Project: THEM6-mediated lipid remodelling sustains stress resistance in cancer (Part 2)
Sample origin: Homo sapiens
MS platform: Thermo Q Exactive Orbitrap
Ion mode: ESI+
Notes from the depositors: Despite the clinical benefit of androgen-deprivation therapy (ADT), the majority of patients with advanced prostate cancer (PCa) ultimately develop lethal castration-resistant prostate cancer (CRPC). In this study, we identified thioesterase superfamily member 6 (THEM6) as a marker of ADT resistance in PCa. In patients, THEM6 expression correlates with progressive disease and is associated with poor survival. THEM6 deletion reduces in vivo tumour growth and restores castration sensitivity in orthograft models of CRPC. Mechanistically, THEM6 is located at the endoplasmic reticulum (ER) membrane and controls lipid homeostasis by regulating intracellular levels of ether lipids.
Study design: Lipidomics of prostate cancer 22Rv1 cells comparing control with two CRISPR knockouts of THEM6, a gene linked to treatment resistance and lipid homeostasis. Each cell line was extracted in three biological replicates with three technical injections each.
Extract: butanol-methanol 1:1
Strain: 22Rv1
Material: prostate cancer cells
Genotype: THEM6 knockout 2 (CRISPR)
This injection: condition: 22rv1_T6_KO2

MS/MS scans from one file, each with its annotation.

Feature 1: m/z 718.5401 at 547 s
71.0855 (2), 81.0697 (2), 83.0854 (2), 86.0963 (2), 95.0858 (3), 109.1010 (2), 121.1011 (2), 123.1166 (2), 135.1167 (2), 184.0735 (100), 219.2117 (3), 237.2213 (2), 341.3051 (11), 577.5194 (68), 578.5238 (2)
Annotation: Composition C39H77NO8P+; not identified further. Likely class: Glycerophospholipids. Estimated probability 1.00.
Annotated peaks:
577.5194 C37H69O4+ (C2H8NO4P lost)
341.3051 C21H41O3+
184.0735 C5H15NO4P+

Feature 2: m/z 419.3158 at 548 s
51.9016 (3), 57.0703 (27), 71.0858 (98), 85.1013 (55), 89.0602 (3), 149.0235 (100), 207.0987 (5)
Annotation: Precursor ion composition C26H43O4+; no structure assigned.
Annotated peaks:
149.0235 C8H5O3+
85.1013 C6H13+
71.0858 C5H11+
57.0703 C4H9+

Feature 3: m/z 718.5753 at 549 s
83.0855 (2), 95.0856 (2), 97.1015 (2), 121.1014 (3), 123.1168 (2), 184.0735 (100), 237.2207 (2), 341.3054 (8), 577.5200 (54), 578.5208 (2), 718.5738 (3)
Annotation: ether phosphatidylcholine; PC O-32:1; C40H80NO7P; [M+H]+. Sum composition; the individual chains are not resolved.
Annotated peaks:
718.5738 C40H81NO7P+ (precursor)
577.5200 C37H69O4+ (C3H12NO3P lost)
341.3054 C21H41O3+
184.0735 C5H15NO4P+

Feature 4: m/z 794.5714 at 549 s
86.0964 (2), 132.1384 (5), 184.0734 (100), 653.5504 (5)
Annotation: C45H81NO8P+; most likely C45H80NO8P as [M+H]+. No structure assigned. Likely class: Glycerophospholipids. Estimated probability 1.00.
Annotated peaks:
653.5504 C43H73O4+ (C2H8NO4P lost)
184.0734 C5H15NO4P+
132.1384 C7H18NO+

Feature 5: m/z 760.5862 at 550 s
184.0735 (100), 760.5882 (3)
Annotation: C42H83NO8P+; most likely C42H82NO8P as [M+H]+. No structure assigned. Likely class: Glycerophospholipids. Estimated probability 0.94.
Annotated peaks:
760.5882 C42H83NO8P+ (precursor)
184.0735 C5H15NO4P+

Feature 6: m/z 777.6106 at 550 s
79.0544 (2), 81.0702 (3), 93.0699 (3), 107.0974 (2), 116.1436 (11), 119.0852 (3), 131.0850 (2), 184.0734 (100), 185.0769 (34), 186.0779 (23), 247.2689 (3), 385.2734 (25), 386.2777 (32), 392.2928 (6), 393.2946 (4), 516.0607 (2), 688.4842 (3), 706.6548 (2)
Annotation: Unknown.

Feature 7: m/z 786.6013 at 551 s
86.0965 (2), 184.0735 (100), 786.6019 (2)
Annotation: Composition C44H85NO8P+; not identified further. Likely class: Glycerophospholipids. Estimated probability 1.00.
Annotated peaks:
786.6019 C44H85NO8P+ (precursor)
184.0735 C5H15NO4P+

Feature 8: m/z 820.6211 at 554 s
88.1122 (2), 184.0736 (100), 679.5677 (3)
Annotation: [M+H]+ of PC O-40:6, C48H86NO7P (rule-based lipid annotation).
Annotated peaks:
184.0736 C5H15NO4P+

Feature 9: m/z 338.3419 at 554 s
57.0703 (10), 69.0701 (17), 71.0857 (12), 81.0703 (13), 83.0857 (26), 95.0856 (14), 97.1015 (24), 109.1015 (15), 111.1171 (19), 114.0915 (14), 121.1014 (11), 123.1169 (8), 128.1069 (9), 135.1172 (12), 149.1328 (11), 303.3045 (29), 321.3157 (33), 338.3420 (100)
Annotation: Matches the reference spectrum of FA 22:1 amide: C22H43NO, ion [M+H]+. Compound class: fatty acid amide.
Annotated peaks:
338.3420 C22H44NO+ (precursor)
321.3157 C22H41O+ (NH3 lost)
303.3045 C22H39+ (H2O + NH3 lost)
149.1328 C11H17+ (C11H27NO lost)
135.1172 C10H15+
128.1069 C7H14NO+
123.1169 C9H15+
121.1014 C9H13+
114.0915 C6H12NO+
111.1171 C8H15+
109.1015 C8H13+
97.1015 C7H13+
95.0856 C7H11+
83.0857 C6H11+
81.0703 C6H9+
71.0857 C5H11+
69.0701 C5H9+
57.0703 C4H9+

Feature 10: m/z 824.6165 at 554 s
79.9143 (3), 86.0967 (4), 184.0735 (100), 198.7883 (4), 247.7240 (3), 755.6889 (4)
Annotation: Composition C47H87NO8P+; not identified further. Likely class: Glycerophospholipids. Estimated probability 0.94.
Annotated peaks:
184.0735 C5H15NO4P+

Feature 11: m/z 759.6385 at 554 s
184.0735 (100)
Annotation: Lipid: SM 38:1;O2 (C43H87N2O6P, [M+H]+).
Annotated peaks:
184.0735 C5H15NO4P+

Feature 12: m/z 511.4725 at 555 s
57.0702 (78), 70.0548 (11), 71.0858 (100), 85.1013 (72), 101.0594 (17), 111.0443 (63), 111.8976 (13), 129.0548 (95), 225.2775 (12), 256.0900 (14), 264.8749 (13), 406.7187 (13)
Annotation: Composition C32H63O4+; not identified further. Likely class: Fatty Acyls. Estimated probability 0.98.
Annotated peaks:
129.0548 C6H9O3+
111.0443 C6H7O2+
101.0594 C5H9O2+
85.1013 C6H13+
71.0858 C5H11+
57.0702 C4H9+

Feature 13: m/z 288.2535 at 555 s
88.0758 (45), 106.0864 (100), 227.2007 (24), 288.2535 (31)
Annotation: Lauryl diethanolamide, CCCCCCCCCCCC(=O)N(CCO)CCO or a close isomer (C16H33NO3, [M+H]+). Likely class: Fatty Acyls. Estimated probability 0.99.
Structure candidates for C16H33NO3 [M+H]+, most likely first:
Lauryl diethanolamide, CCCCCCCCCCCC(=O)N(CCO)CCO: 0.16
other: 0.84
Annotated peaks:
288.2535 C16H34NO3+ (precursor)
227.2007 C14H27O2+ (C2H7NO lost)
106.0864 C4H12NO2+ (C12H22O lost)
88.0758 C4H10NO+

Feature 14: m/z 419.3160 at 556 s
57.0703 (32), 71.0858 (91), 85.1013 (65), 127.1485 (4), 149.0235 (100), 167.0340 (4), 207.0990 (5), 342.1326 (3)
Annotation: Precursor ion composition C26H43O4+; no structure assigned.
Annotated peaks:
149.0235 C8H5O3+
127.1485 C9H19+
85.1013 C6H13+
71.0858 C5H11+
57.0703 C4H9+

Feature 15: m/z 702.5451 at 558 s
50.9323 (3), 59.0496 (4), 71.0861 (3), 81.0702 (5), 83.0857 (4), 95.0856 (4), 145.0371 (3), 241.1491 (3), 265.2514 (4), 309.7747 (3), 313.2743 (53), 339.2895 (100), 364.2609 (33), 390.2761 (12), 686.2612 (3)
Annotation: Composition C39H77NO7P+; not identified further. Likely class: Glycerophospholipids. Estimated probability 0.99.
Annotated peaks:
390.2761 C20H41NO4P+
364.2609 C18H39NO4P+
339.2895 C21H39O3+
313.2743 C19H37O3+
83.0857 C6H11+
81.0702 C6H9+

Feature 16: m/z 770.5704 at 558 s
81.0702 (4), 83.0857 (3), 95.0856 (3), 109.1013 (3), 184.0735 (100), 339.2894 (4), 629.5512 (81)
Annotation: Composition C43H81NO8P+; not identified further. Likely class: Glycerophospholipids. Estimated probability 1.00.
Annotated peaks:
629.5512 C41H73O4+ (C2H8NO4P lost)
184.0735 C5H15NO4P+

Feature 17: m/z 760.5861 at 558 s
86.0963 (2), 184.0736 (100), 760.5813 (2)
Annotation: C42H83NO8P+; most likely C42H82NO8P as [M+H]+. No structure assigned. Likely class: Glycerophospholipids. Estimated probability 0.94.
Annotated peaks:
760.5813 C42H83NO8P+ (precursor)
184.0736 C5H15NO4P+

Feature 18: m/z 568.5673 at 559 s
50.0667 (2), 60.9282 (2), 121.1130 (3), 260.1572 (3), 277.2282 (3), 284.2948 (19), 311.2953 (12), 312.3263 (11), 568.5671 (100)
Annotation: Composition C36H74NO3+; not identified further. Estimated probability 0.99.
Annotated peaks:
568.5671 C36H74NO3+ (precursor)
312.3263 C20H42NO+
311.2953 C20H39O2+
284.2948 C18H38NO+

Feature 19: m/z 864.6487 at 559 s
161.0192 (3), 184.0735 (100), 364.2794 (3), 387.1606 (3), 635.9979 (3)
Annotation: Level 3: PC 42:5 | C50H90NO8P | [M+H]+. Sum composition; the individual chains are not resolved.
Annotated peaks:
184.0735 C5H15NO4P+

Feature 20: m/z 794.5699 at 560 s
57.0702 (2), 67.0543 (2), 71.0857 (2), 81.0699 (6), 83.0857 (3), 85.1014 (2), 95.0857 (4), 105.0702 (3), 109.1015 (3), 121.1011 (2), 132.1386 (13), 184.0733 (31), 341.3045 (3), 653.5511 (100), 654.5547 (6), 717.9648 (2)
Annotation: Composition C43H82NNaO8P+; not identified further. Likely class: Glycerophospholipids. Another ion of the same compound would help confirm this. Estimated probability 0.95.
Annotated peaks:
132.1386 C7H18NO+
81.0699 C6H9+

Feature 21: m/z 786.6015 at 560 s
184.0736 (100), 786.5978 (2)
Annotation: Composition C44H85NO8P+; not identified further. Likely class: Glycerophospholipids. Estimated probability 1.00.
Annotated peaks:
786.5978 C44H85NO8P+ (precursor)
184.0736 C5H15NO4P+

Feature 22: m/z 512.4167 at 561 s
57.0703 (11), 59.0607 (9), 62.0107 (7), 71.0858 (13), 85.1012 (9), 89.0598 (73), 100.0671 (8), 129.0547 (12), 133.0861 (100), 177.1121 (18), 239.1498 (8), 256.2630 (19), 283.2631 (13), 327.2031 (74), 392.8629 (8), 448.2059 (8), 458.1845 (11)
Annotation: C26H58NO8+; most likely C26H54O8 as [M+NH4]+. No structure assigned. Likely class: Organooxygen compounds. Estimated probability 0.91.
Structure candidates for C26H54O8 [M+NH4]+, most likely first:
Dodecylheptaglycol, CCCCCCCCCCCCOCCOCCOCCOCCOCCOCCOCCO: 0.30
CCCCCCCCCCC(C)OCCOCCOCCOCCOCCOCCOCCO (in silico): 0.05
other: 0.65
Annotated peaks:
327.2031 C14H31O8+ (C12H27N lost)
256.2630 C16H34NO+
239.1498 C10H23O6+
177.1121 C8H17O4+
133.0861 C6H13O3+
129.0547 C6H9O3+
89.0598 C4H9O2+
85.1012 C6H13+
71.0858 C5H11+
57.0703 C4H9+

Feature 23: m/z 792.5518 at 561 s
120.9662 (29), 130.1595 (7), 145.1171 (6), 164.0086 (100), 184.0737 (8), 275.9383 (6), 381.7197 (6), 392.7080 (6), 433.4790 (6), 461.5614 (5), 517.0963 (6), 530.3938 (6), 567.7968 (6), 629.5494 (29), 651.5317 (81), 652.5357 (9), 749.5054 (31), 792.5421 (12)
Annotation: Composition C43H80NNaO8P+; not identified further. Likely class: Glycerophospholipids. Estimated probability 0.96.
Annotated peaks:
651.5317 C41H72NaO4+ (C2H8NO4P lost)
530.3938 C27H58NNaO5P+
433.4790 C31H61+
164.0086 C2H8NNaO4P+
130.1595 C8H20N+

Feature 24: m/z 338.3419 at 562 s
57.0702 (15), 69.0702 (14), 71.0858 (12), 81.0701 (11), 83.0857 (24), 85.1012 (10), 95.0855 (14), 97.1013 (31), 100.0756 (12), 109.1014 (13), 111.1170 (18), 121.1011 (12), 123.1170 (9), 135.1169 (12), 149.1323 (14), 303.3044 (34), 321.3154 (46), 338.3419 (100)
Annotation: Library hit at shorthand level: FA 22:1 amide | C22H43NO | [M+H]+. Class: fatty acid amide.
Annotated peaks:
338.3419 C22H44NO+ (precursor)
321.3154 C22H41O+ (NH3 lost)
303.3044 C22H39+ (H2O + NH3 lost)
149.1323 C11H17+ (C11H27NO lost)
135.1169 C10H15+
123.1170 C9H15+
121.1011 C9H13+
111.1170 C8H15+
109.1014 C8H13+
100.0756 C5H10NO+
97.1013 C7H13+
95.0855 C7H11+
85.1012 C6H13+
83.0857 C6H11+
81.0701 C6H9+
71.0858 C5H11+
69.0702 C5H9+
57.0702 C4H9+

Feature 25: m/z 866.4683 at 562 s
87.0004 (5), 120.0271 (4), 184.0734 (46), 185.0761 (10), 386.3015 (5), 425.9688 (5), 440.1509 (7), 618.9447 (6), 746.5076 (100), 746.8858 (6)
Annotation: Unassigned.

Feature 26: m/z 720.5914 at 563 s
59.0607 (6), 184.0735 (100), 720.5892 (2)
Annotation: Level 3: PC O-32:0 | C40H82NO7P | [M+H]+.
Annotated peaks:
720.5892 C40H83NO7P+ (precursor)
184.0735 C5H15NO4P+

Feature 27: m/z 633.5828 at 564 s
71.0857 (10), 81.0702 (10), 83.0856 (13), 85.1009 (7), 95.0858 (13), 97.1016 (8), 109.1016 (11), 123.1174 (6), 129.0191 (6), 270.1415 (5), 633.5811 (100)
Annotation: Tentative composition C41H77O4+. Likely class: Glycerolipids. Estimated probability 0.81.
Annotated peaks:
633.5811 C41H77O4+ (precursor)
129.0191 C5H5O4+
123.1174 C9H15+
109.1016 C8H13+
97.1016 C7H13+
95.0858 C7H11+
85.1009 C6H13+
83.0856 C6H11+
81.0702 C6H9+
71.0857 C5H11+

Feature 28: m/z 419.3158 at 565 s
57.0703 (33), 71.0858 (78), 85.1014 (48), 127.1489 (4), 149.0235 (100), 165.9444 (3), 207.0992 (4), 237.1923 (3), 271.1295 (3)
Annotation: Formula only (level 4): ion C26H43O4+; adduct uncertain.
Annotated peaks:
149.0235 C8H5O3+
127.1489 C9H19+
85.1014 C6H13+
71.0858 C5H11+
57.0703 C4H9+

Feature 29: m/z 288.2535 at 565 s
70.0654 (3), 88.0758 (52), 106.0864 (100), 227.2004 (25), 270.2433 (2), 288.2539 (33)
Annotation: Putatively Lauryl diethanolamide (C16H33NO3, [M+H]+): CCCCCCCCCCCC(=O)N(CCO)CCO Chain isomers are possible. (Lipids and lipid-like molecules > Fatty Acyls).
Annotated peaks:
288.2539 C16H34NO3+ (precursor)
270.2433 C16H32NO2+ (H2O lost)
227.2004 C14H27O2+ (C2H7NO lost)
106.0864 C4H12NO2+ (C12H22O lost)
88.0758 C4H10NO+
70.0654 C4H8N+
